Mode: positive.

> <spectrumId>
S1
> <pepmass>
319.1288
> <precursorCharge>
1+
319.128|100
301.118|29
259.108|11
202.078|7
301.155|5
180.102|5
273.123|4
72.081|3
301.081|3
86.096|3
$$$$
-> Tentative composition C16H19N2O5+. It comes off at 2.2 min.
Peak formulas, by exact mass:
- 72.081 C4H10N+
- 86.096 C5H12N+
- 180.102 C10H14NO2+ (loss of C6H5NO3)
- 259.108 C14H15N2O3+ (loss of C2H4O2)
- 273.123 C15H17N2O3+ (loss of CH2O2)
- 301.118 C16H17N2O4+ (loss of H2O)
- 319.128 C16H19N2O5+ (precursor)

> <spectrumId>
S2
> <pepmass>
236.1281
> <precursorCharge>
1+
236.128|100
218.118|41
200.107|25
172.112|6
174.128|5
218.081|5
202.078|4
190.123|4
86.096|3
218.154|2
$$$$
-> Ion C13H18NO3+, likely [M+H]+ of C13H17NO3; structure open. It comes off at 2.2 min.
Chance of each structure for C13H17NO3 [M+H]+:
- Virosine B, O=C1C=C2CC3C(O)CC2(O1)C1CCCCN31, p=0.08
- O=C1C=C2CC(O)C3CC2(O1)C1CCCCN31, p=0.04
- other, p=0.88
Peak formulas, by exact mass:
- 86.096 C5H12N+ (loss of C8H6O3)
- 172.112 C12H14N+ (loss of CH2O2 + H2O)
- 174.128 C12H16N+ (loss of CH2O3)
- 190.123 C12H16NO+ (loss of CH2O2)
- 200.107 C13H14NO+ (loss of 2 H2O)
- 218.118 C13H16NO2+ (loss of H2O)
- 236.128 C13H18NO3+ (precursor)

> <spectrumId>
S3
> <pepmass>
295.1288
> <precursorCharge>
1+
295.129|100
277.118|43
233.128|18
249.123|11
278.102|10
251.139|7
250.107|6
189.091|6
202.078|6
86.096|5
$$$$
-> The ion is C14H19N2O5+. It comes off at 2.2 min.
Peak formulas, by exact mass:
- 86.096 C5H12N+
- 189.091 C12H13O2+ (loss of C2H6N2O3)
- 233.128 C13H17N2O2+ (loss of CH2O3)
- 249.123 C13H17N2O3+ (loss of CH2O2)
- 250.107 C13H16NO4+ (loss of CH3NO)
- 251.139 C13H19N2O3+ (loss of CO2)
- 277.118 C14H17N2O4+ (loss of H2O)
- 278.102 C14H16NO5+ (loss of NH3)
- 295.129 C14H19N2O5+ (precursor)

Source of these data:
Acquired on: Orbitrap Exploris 120
Preparation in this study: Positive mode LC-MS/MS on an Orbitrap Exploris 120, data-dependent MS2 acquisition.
Sample: method: positive mode, MS2, Orbitrap Exploris 120; material: algal extract mixed with marine dissolved organic matter
Dataset: DOM Interlab LCMS Study - Lab 19
